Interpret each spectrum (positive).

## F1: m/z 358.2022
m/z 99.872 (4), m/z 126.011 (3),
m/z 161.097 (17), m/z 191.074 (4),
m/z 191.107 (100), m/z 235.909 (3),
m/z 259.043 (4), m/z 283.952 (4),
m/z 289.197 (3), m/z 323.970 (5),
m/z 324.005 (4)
Ion formula C21H28NO4+; adduct and structure open. (p = 0.99). Observed at 4.2 min.
Peak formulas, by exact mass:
- 161.097: C11H13O+
- 191.107: C12H15O2+

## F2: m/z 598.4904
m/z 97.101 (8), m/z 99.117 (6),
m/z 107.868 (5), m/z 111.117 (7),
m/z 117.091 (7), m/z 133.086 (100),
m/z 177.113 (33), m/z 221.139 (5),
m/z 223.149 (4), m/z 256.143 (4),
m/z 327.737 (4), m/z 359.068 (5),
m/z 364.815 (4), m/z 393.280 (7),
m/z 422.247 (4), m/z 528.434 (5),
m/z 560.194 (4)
Ion C31H68NO9+, likely [M+NH4]+ of C31H64O9; structure open. (p = 0.94). Observed at 9.6 min.
Peak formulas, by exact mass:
- 97.101: C7H13+
- 99.117: C7H15+
- 111.117: C8H15+
- 117.091: C6H13O2+
Chance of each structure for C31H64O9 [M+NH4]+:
- CCCCCCCCCCCCCCCOCCOCCOCCOCCOCCOCCOCCOCCO 48%
- CC(C)CCCC(C)CCCC(C)CCOCCOCCOCCOCCOCCOCCOCCOCCO 7%
- none of these 45%

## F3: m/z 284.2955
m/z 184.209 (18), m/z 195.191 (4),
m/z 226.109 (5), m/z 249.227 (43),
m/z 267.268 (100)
Ion formula C18H38NO+; adduct and structure open. (p = 1.00). Observed at 11.1 min.
Peak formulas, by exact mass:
- 267.268: C18H35O+ (NH3 lost)

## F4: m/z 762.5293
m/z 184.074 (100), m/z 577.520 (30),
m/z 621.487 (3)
Ion C40H77NO10P+, likely [M+H]+ of C40H76NO10P; structure open. (p = 0.96). Observed at 17.4 min.
Peak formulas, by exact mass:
- 184.074: C5H15NO4P+
- 577.520: C37H69O4+

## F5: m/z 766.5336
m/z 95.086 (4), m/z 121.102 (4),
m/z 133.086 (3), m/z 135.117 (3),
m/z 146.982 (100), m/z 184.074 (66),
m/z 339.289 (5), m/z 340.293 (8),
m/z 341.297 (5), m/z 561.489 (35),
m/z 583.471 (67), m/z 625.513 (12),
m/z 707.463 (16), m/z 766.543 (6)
Ion formula C41H78NNaO8P+; adduct and structure open. (p = 0.99). Observed at 18.2 min.
Peak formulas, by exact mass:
- 95.086: C7H11+
- 146.982: C2H5NaO4P+
- 339.289: C21H39O3+
- 707.463: C38H69NaO8P+ (C3H9N lost)
- 766.543: C41H78NNaO8P+ precursor

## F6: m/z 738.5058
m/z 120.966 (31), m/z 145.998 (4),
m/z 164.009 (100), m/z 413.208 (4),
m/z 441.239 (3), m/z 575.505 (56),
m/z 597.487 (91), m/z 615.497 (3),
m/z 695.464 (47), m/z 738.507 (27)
Ion C39H74NNaO8P+, likely [M+Na]+ of C39H74NO8P; structure open. (p = 0.95). Observed at 19.3 min.
Peak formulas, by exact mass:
- 145.998: C2H6NNaO3P+
- 164.009: C2H8NNaO4P+
- 575.505: C37H67O4+
- 695.464: C37H69NaO8P+ (C2H5N lost)
- 738.507: C39H74NNaO8P+ precursor

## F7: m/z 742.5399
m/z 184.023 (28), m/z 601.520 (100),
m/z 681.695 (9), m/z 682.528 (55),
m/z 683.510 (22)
Level 3: PE 36:3 | C41H76NO8P | [M+H]+. Observed at 20.1 min.
Peak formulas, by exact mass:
- 601.520: C39H69O4+

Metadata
Sample origin: Homo sapiens
Acquired on: LTQ Orbitrap Velos
Material: cells
Treatment: viral protein orf8 plasmid
Strain: HEK293T
Time: 48 h
Study: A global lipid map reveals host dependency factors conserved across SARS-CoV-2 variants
